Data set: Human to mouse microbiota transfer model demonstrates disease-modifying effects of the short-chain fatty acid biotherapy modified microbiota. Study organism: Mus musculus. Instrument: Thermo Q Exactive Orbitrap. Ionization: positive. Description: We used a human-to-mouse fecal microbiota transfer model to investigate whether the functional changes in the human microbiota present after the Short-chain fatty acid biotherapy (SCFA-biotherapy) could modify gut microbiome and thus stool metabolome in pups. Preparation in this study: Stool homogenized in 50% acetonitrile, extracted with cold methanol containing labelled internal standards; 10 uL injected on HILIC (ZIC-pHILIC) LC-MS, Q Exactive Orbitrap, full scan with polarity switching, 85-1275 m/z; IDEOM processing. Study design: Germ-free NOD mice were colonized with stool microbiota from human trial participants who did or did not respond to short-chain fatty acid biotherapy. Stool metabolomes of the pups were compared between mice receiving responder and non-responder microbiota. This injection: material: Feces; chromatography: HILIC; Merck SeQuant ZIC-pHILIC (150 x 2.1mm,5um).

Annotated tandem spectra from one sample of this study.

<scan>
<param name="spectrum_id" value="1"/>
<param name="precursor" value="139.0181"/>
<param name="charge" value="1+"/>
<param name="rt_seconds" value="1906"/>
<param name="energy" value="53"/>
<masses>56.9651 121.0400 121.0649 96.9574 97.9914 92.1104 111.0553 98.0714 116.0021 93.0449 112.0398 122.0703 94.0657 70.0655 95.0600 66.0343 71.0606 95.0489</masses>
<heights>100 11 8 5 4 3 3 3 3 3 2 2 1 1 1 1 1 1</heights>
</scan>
Unassigned.

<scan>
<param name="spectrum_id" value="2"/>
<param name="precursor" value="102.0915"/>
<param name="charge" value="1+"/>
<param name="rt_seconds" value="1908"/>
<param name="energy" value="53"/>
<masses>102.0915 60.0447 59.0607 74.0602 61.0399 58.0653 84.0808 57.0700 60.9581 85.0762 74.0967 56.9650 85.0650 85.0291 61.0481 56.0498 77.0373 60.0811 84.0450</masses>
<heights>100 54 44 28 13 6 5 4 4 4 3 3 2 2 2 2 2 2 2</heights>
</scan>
Composition C5H12NO+; not identified further.
Fragment ions: 102.0915 C5H12NO+ (precursor); 85.0650 C5H9O+ loss of NH3; 84.0808 C5H10N+ loss of H2O; 74.0967 C4H12N+ loss of CO; 74.0602 C3H8NO+ loss of C2H4; 60.0447 C2H6NO+ loss of C3H6; 58.0653 C3H8N+ loss of C2H4O; 57.0700 C4H9+ loss of CH3NO

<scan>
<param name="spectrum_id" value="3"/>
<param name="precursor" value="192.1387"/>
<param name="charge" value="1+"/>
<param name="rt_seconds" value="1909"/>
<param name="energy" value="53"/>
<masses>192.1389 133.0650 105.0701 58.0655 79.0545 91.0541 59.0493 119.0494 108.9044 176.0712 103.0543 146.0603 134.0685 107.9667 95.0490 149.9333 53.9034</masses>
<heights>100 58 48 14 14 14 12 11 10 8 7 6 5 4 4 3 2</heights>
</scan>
Composition C12H18NO+; not identified further.
Fragment ions: 192.1389 C12H18NO+ (precursor); 133.0650 C9H9O+ loss of C3H9N; 119.0494 C8H7O+ loss of C4H11N; 105.0701 C8H9+ loss of C4H9NO; 103.0543 C8H7+ loss of C4H11NO; 95.0490 C6H7O+ loss of C6H11N; 91.0541 C7H7+ loss of C5H11NO; 79.0545 C6H7+ loss of C6H11NO; 59.0493 C3H7O+ loss of C9H11N; 58.0655 C3H8N+ loss of C9H10O

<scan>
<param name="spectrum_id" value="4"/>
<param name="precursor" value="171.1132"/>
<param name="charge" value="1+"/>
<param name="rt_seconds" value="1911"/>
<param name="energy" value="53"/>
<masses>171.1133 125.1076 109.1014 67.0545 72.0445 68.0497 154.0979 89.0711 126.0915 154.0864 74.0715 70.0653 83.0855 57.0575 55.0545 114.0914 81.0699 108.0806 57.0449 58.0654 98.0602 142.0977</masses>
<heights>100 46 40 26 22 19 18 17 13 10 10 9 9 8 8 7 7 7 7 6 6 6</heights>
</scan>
Composition C8H15N2O2+; not identified further.
Fragment ions: 171.1133 C8H15N2O2+ (precursor); 154.0864 C8H12NO2+ loss of NH3; 126.0915 C7H12NO+ loss of CH3NO; 125.1076 C7H13N2+ loss of CH2O2; 114.0914 C6H12NO+ loss of C2H3NO; 108.0806 C7H10N+ loss of CH5NO2; 98.0602 C5H8NO+ loss of C3H7NO; 89.0711 C3H9N2O+ loss of C5H6O; 83.0855 C6H11+ loss of C2H4N2O2; 81.0699 C6H9+ loss of C2H6N2O2; 72.0445 C3H6NO+ loss of C5H9NO; 70.0653 C4H8N+ loss of C4H7NO2; 68.0497 C4H6N+ loss of C4H9NO2; 67.0545 C5H7+ loss of C3H8N2O2; 58.0654 C3H8N+ loss of C5H7NO2; 57.0449 C2H5N2+ loss of C6H10O2; 55.0545 C4H7+ loss of C4H8N2O2

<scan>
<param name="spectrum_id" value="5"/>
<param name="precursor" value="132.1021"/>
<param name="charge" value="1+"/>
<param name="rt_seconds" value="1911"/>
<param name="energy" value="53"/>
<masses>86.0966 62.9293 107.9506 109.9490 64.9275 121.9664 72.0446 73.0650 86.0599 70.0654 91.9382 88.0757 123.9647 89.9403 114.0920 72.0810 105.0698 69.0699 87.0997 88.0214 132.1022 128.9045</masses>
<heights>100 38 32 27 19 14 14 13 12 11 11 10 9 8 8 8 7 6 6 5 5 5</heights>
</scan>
Ion C6H14NO2+, likely [M+H]+ of C6H13NO2; structure open. Class: Carboxylic acids and derivatives.
Fragment ions: 132.1022 C6H14NO2+ (precursor); 114.0920 C6H12NO+ loss of H2O; 88.0757 C4H10NO+ loss of C2H4O; 86.0966 C5H12N+ loss of CH2O2; 86.0599 C4H8NO+ loss of C2H6O; 73.0650 C4H9O+ loss of C2H5NO; 72.0810 C4H10N+ loss of C2H4O2; 72.0446 C3H6NO+ loss of C3H8O; 70.0654 C4H8N+ loss of C2H6O2; 69.0699 C5H9+ loss of CH5NO2
Candidates for C6H13NO2 [M+H]+, with the chance of each: 0.09 Leucine, CC(C)CC(N)C(=O)O; 0.09 Isoleucine, CCC(C)C(N)C(=O)O; 0.82 not listed

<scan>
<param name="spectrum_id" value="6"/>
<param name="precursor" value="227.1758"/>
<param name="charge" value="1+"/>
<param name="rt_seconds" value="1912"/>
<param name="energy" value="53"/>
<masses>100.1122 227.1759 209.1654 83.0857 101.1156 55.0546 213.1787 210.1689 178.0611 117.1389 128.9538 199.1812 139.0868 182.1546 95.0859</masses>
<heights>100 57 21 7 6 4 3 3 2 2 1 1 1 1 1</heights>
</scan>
Composition C12H23N2O2+; not identified further.
Fragment ions: 227.1759 C12H23N2O2+ (precursor); 209.1654 C12H21N2O+ loss of H2O; 100.1122 C6H14N+ loss of C6H9NO2; 83.0857 C6H11+ loss of C6H12N2O2

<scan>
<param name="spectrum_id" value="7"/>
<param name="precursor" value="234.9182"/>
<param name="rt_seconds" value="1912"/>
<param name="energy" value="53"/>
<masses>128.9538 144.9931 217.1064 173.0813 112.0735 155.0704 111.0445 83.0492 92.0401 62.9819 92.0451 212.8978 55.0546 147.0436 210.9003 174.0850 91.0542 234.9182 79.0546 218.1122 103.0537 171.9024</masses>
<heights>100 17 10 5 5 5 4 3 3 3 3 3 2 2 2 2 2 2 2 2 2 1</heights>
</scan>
No confident match or formula.

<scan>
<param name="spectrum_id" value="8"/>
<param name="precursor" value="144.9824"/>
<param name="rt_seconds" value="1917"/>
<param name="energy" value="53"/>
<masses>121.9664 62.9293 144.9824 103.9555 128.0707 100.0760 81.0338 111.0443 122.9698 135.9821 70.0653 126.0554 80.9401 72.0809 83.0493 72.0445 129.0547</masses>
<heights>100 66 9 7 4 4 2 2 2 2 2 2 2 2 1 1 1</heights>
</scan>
Unassigned.
